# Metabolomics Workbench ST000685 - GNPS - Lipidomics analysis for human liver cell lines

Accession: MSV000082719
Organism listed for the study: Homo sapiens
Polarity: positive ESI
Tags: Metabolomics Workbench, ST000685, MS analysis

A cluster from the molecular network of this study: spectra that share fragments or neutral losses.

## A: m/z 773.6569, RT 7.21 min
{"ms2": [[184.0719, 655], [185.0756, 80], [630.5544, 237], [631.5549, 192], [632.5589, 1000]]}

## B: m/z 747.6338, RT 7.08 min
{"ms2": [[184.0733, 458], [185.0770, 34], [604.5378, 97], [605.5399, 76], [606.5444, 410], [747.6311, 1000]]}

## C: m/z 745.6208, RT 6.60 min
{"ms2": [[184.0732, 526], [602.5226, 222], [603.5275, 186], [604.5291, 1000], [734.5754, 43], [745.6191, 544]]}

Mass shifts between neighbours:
A - C: 28.0361 (+C2H4)
B - C: 2.0130 (+H2)

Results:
C: [M+H]+ of SM 37:1;O2, C42H85N2O6P (rule-based lipid annotation). Only the total of carbons and double bonds is known.
A: Lipid: SM 39:1;O2 (C44H89N2O6P, [M+H]+).
B: [M+H]+ of SM 37:0;O2, C42H87N2O6P (rule-based lipid annotation). Only the total of carbons and double bonds is known.
